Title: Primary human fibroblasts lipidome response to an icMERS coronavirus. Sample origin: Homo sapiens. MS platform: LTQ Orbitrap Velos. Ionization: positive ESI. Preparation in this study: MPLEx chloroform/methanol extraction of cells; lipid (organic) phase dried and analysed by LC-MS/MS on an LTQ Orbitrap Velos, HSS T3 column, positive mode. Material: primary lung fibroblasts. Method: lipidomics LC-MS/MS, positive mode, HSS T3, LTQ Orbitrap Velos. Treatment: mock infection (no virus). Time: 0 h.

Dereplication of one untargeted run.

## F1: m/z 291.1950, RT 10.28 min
291.194 = 100.0 precursor; 207.137 = 62.8 C13H19O2+ loss of C5H8O; 149.060 = 20.0 C9H9O2+ loss of C9H18O; 234.124 = 13.5 C14H18O3+•; 123.117 = 9.3 C9H15+ loss of C9H12O3; 190.110 = 8.5; 273.182 = 4.5; 109.101 = 4.5 C8H13+ loss of C10H14O3; 206.129 = 4.5; 233.153 = 4.3 C15H21O2+ loss of C3H6O; 128.953 = 3.7; 235.133 = 3.4 C14H19O3+ loss of C4H8; 121.101 = 3.2 C9H13+ loss of C9H14O3; 107.085 = 3.2 C8H11+ loss of C10H16O3
Level 4: C18H27O3+.

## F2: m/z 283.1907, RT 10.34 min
209.154 = 100.0 C13H21O2+ loss of C3H6O2; 165.164 = 62.3 C12H21+ loss of C4H6O4; 233.154 = 38.9 C15H21O2+ loss of CH6O2; 163.148 = 37.3 C12H19+ loss of C4H8O4; 109.101 = 35.7 C8H13+ loss of C8H14O4; 205.159 = 31.6 C14H21O+ loss of C2H6O3; 123.117 = 27.0 C9H15+ loss of C7H12O4; 191.143 = 22.5 C13H19O+ loss of C3H8O3; 149.096 = 21.4 C10H13O+ loss of C6H14O3; 251.164 = 19.6 C15H23O3+ loss of CH4O; 95.085 = 18.0 C7H11+ loss of C9H16O4; 151.148 = 17.8 C11H19+ loss of C5H8O4; 195.138 = 17.8 C12H19O2+ loss of C4H8O2; 181.159 = 17.3 C12H21O+ loss of C4H6O3
Ion C16H27O4+, likely [M+H]+ of C16H26O4; structure open. Confidence 0.86.

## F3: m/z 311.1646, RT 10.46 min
311.164 = 100.0 precursor; 283.169 = 72.9 C19H23O2+ loss of CO; 189.091 = 15.6 C12H13O2+ loss of C8H10O; 107.049 = 14.5 C7H7O+; 149.060 = 14.1 C9H9O2+ loss of C11H14O; 161.096 = 13.9 C11H13O+ loss of C9H10O2; 282.125 = 13.6 C18H18O3+•; 138.128 = 6.8; 205.102 = 6.6 C16H13+ loss of C4H10O3; 265.159 = 6.5 C19H21O+ loss of CH2O2; 283.134 = 5.1 C18H19O3+ loss of C2H4; 128.954 = 4.9; 98.096 = 4.7; 153.139 = 4.2
Composition C20H23O3+; not identified further. Confidence 1.00.

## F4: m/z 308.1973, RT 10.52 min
308.197 = 100.0 precursor; 207.113 = 55.5 C11H15N2O2+ loss of C5H11NO; 224.140 = 33.7 C11H18N3O2+ loss of C5H8O; 290.187 = 4.2 C16H24N3O2+ loss of H2O; 102.091 = 3.3 C5H12NO+; 291.171 = 2.5 C16H23N2O3+ loss of NH3; 281.118 = 2.4
Composition C16H26N3O3+; not identified further. Confidence 1.00.

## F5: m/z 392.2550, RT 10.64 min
308.197 = 100.0 C16H26N3O3+ loss of C5H8O; 374.244 = 40.3 C21H32N3O3+ loss of H2O; 392.255 = 20.6 precursor; 207.113 = 5.8 C11H15N2O2+ loss of C10H19NO2
Ion C21H34N3O4+, likely [M+H]+ of C21H33N3O4; structure open. Class: Benzene and substituted derivatives. Confidence 0.99.
Structure candidates for C21H33N3O4 [M+H]+, most likely first: CC(C)(C)C(=O)Nc1cc(NC(=O)C(C)(C)C)c(O)c(NC(=O)C(C)(C)C)c1 (in silico): 0.04; CC(C)CC(=O)Nc1cc(NC(=O)CC(C)C)c(O)c(NC(=O)CC(C)C)c1 (in silico): 0.04; CCCCC(=O)Nc1cc(NC(=O)CCCC)c(O)c(NC(=O)CCCC)c1 (in silico): 0.03; not listed: 0.89

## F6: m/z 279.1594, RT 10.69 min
137.096 = 100.0 C9H13O+ loss of C7H10O3; 149.024 = 77.9 C8H5O3+ loss of C8H18O; 261.222 = 56.8; 193.159 = 34.6 C13H21O+ loss of C3H2O3; 139.112 = 31.5 C9H15O+ loss of C7H8O3; 109.101 = 29.7 C8H13+ loss of C8H10O4; 121.101 = 24.5 C9H13+ loss of C7H10O4; 151.112 = 23.8 C10H15O+ loss of C6H8O3; 219.175 = 22.8; 149.132 = 22.3 C11H17+ loss of C5H6O4; 243.211 = 21.1; 191.143 = 21.0 C13H19O+ loss of C3H4O3; 177.127 = 19.4 C12H17O+ loss of C4H6O3; 151.148 = 17.6 C11H19+ loss of C5H4O4
Ion C16H23O4+, likely [M+H]+ of C16H22O4; structure open. Confidence 1.00.
Structure candidates for C16H22O4 [M+H]+, most likely first: Dibutyl phthalate, CCCCOC(=O)c1ccccc1C(=O)OCCCC: 0.30; MEHP, CCCCC(CC)COC(=O)c1ccccc1C(=O)O: 0.08; Diisobutyl phthalate, CC(C)COC(=O)c1ccccc1C(=O)OCC(C)C: 0.07; Octyl hydrogen phthalate, CCCCCCCCOC(=O)c1ccccc1C(=O)O: 0.06; not listed: 0.49

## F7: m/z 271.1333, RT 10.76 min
271.133 = 100.0 precursor; 149.060 = 52.8 C9H9O2+ loss of C8H10O; 121.028 = 5.0 C7H5O2+ loss of C10H14O; 243.102 = 2.9 C15H15O3+ loss of C2H4
Composition C17H19O3+; not identified further. Confidence 0.99.

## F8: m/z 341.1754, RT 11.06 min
219.102 = 100.0 C13H15O3+ loss of C8H10O; 191.107 = 88.7 C12H15O2+ loss of C9H10O2; 149.060 = 78.3 C9H9O2+ loss of C12H16O2; 177.091 = 50.5 C11H13O2+ loss of C10H12O2; 128.954 = 20.4; 105.033 = 17.7 C7H5O+; 323.144 = 5.5; 324.986 = 4.3; 118.871 = 4.1; 281.265 = 4.1
Ion C21H25O4+, likely [M+H]+ of C21H24O4; structure open. Confidence 0.97.
Structure candidates for C21H24O4 [M+H]+, most likely first: 1,5-bis(4-ethoxyphenyl)pentane-1,5-dione, CCOc1ccc(C(=O)CCCC(=O)c2ccc(OCC)cc2)cc1: 0.50; 1,5-bis(4-hydroxy-3,5-dimethylphenyl)pentane-1,5-dione, Cc1cc(C(=O)CCCC(=O)c2cc(C)c(O)c(C)c2)cc(C)c1O: 0.06; not listed: 0.44

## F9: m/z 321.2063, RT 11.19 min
149.060 = 100.0 C9H9O2+ loss of C10H20O2; 109.101 = 96.4 C8H13+; 95.086 = 63.8 C7H11+; 303.231 = 60.9; 123.117 = 55.1 C9H15+ loss of C10H14O4; 263.200 = 53.1 C17H27O2+ loss of C2H2O2; 149.133 = 46.9 C11H17+ loss of C8H12O4; 125.097 = 42.5 C8H13O+ loss of C11H16O3; 123.080 = 39.1 C8H11O+ loss of C11H18O3; 163.149 = 37.8; 98.984 = 37.6; 221.153 = 36.4 C14H21O2+ loss of C5H8O2; 260.925 = 32.4
Composition C19H29O4+; not identified further. Confidence 0.95.

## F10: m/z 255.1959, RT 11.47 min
237.185 = 100.0 C15H25O2+ loss of H2O; 125.060 = 68.2 C7H9O2+ loss of C8H18O; 209.190 = 57.6 C14H25O+ loss of CH2O2; 109.101 = 56.1 C8H13+ loss of C7H14O3; 121.101 = 55.4 C9H13+ loss of C6H14O3; 191.179 = 52.4 C14H23+ loss of CH2O2 + H2O; 219.211 = 44.2; 195.139 = 43.8 C12H19O2+ loss of C3H8O; 123.117 = 43.8 C9H15+ loss of C6H12O3; 219.174 = 41.9 C15H23O+ loss of 2 H2O; 137.133 = 33.7 C10H17+ loss of C5H10O3; 167.107 = 32.7 C10H15O2+ loss of C5H12O; 107.086 = 32.3 C8H11+ loss of C7H16O3; 135.117 = 31.3 C10H15+ loss of C5H12O3
Composition C15H27O3+; not identified further. Confidence 1.00.

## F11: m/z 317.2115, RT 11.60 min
149.060 = 100.0 C9H9O2+ loss of C11H20O; 317.211 = 46.6 precursor; 289.217 = 30.9 C19H29O2+ loss of CO; 191.107 = 13.7 C12H15O2+ loss of C8H14O; 153.128 = 13.2 C10H17O+ loss of C10H12O2; 135.080 = 8.3 C9H11O+ loss of C11H18O2; 259.170 = 7.3 C17H23O2+ loss of C3H6O; 299.201 = 6.0 C20H27O2+ loss of H2O; 187.112 = 5.4 C13H15O+ loss of C7H14O2
Composition C20H29O3+; not identified further. Confidence 0.99.

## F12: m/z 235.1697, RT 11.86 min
235.170 = 100.0 precursor; 165.091 = 39.7 C10H13O2+ loss of C5H10; 179.107 = 20.9 C11H15O2+ loss of C4H8; 151.076 = 15.0 C9H11O2+ loss of C6H12; 97.101 = 14.0 C7H13+ loss of C8H10O2; 217.159 = 10.3 C15H21O+ loss of H2O; 137.060 = 10.1 C8H9O2+ loss of C7H14; 161.096 = 9.3 C11H13O+ loss of C4H10O; 123.044 = 8.4 C7H7O2+ loss of C8H16; 207.175 = 7.6 C14H23O+ loss of CO; 193.123 = 7.5 C12H17O2+ loss of C3H6; 189.164 = 4.6 C14H21+ loss of CH2O2; 175.112 = 3.9 C12H15O+ loss of C3H8O; 139.076 = 3.0 C8H11O2+ loss of C7H12
Ion C15H23O2+, likely [M+H]+ of C15H22O2; structure open. Confidence 0.93.

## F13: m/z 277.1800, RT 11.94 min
277.180 = 100.0 precursor; 165.091 = 35.3 C10H13O2+ loss of C7H12O; 155.107 = 34.4 C9H15O2+ loss of C8H10O; 259.169 = 27.4 C17H23O2+ loss of H2O; 149.060 = 26.6 C9H9O2+ loss of C8H16O; 235.170 = 21.3 C15H23O2+ loss of C2H2O; 135.081 = 21.0 C9H11O+ loss of C8H14O2; 191.071 = 15.2 C11H11O3+ loss of C6H14; 221.118 = 12.6 C13H17O3+ loss of C4H8; 113.059 = 11.4 C6H9O2+ loss of C11H16O; 151.075 = 9.2 C9H11O2+ loss of C8H14O; 109.101 = 8.6 C8H13+ loss of C9H12O3; 99.044 = 7.2 C5H7O2+ loss of C12H18O; 137.096 = 6.5 C9H13O+ loss of C8H12O2
Composition C17H25O3+; not identified further. Confidence 0.98.

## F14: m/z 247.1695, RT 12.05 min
247.169 = 100.0 precursor; 177.091 = 35.8 C11H13O2+ loss of C5H10; 191.107 = 31.3 C12H15O2+ loss of C4H8; 229.159 = 12.7 C16H21O+ loss of H2O; 163.075 = 6.0 C10H11O2+ loss of C6H12; 149.060 = 5.2 C9H9O2+ loss of C7H14; 201.128 = 4.4 C14H17O+ loss of C2H6O; 149.096 = 4.2 C10H13O+ loss of C6H10O; 203.144 = 4.1 C14H19O+ loss of C2H4O; 135.081 = 3.1 C9H11O+ loss of C7H12O; 175.112 = 3.0 C12H15O+ loss of C4H8O; 125.096 = 2.9 C8H13O+ loss of C8H10O; 163.112 = 2.8 C11H15O+ loss of C5H8O; 173.096 = 2.6 C12H13O+ loss of C4H10O
Composition C16H23O2+; not identified further. Confidence 1.00.

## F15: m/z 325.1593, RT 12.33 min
117.070 = 100.0 C9H9+; 205.102 = 83.6 C16H13+ loss of C8H8O; 105.033 = 76.9 C7H5O+; 325.159 = 39.4 precursor; 307.150 = 21.7 C24H19+ loss of H2O; 105.070 = 20.2 C8H9+; 229.101 = 19.9 C18H13+ loss of C6H8O; 203.107 = 19.2; 191.107 = 18.7; 91.054 = 18.3 C7H7+; 247.112 = 15.8 C18H15O+ loss of C6H6; 219.117 = 13.5 C17H15+ loss of C7H6O; 221.096 = 13.4 C16H13O+ loss of C8H8; 149.060 = 11.0
Composition C24H21O+; not identified further. Confidence 0.95.

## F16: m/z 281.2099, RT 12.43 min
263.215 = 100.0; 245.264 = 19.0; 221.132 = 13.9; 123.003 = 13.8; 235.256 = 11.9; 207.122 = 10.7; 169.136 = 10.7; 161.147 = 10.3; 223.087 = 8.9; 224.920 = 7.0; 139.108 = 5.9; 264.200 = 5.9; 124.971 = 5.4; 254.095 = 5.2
Unassigned.

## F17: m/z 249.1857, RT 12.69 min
161.096 = 100.0 C11H13O+ loss of C5H12O; 249.185 = 52.1 precursor; 118.078 = 13.3 C9H10+•; 132.138 = 9.3; 176.120 = 8.5; 135.081 = 8.3 C9H11O+ loss of C7H14O; 175.112 = 7.7 C12H15O+ loss of C4H10O; 151.076 = 7.0 C9H11O2+ loss of C7H14; 193.122 = 6.3 C12H17O2+ loss of C4H8
Composition C16H25O2+; not identified further. Confidence 1.00.

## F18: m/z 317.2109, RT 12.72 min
317.210 = 100.0 precursor; 149.060 = 32.0 C9H9O2+ loss of C11H20O; 135.081 = 18.0 C9H11O+ loss of C11H18O2; 191.107 = 13.9 C12H15O2+ loss of C8H14O; 289.216 = 13.7 C19H29O2+ loss of CO; 299.202 = 6.7 C20H27O2+ loss of H2O; 153.127 = 4.6 C10H17O+ loss of C10H12O2; 271.207 = 4.6 C19H27O+ loss of CH2O2; 151.076 = 3.6 C9H11O2+ loss of C11H18O; 215.145 = 3.5; 125.134 = 2.6; 259.170 = 2.5 C17H23O2+ loss of C3H6O; 233.119 = 2.3; 261.148 = 2.3 C16H21O3+ loss of C4H8
Composition C20H29O3+; not identified further. Confidence 0.99.

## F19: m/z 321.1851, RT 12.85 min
119.086 = 100.0 C9H11+; 105.070 = 81.6 C8H9+; 91.054 = 8.1 C7H7+; 149.060 = 8.1 C9H9O2+ loss of C13H16; 139.075 = 8.0 C8H11O2+ loss of C14H14; 157.101 = 7.4 C12H13+ loss of C10H12O2; 233.133 = 6.9 C18H17+ loss of C4H8O2; 171.117 = 5.8 C13H15+ loss of C9H10O2; 321.182 = 4.0 precursor
Composition C22H25O2+; not identified further. Confidence 1.00.

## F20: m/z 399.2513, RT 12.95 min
199.073 = 100.0 C6H16O5P+; 299.162 = 22.4 C12H28O6P+ (*OP(=O)(OCCOCCCC)OCCOCCCC); 143.010 = 18.9 C2H8O5P+; 101.096 = 13.4 C6H13O+ (*CCOCCCC); 98.984 = 10.1 H4O4P+; 125.000 = 6.5 C2H6O4P+; 243.100 = 4.6 C8H20O6P+ loss of C10H20O
Level 2: Tri(butoxyethyl)phosphate | C18H39O7P | [M+H]+ | CCCCOCCOP(=O)(OCCOCCCC)OCCOCCCC
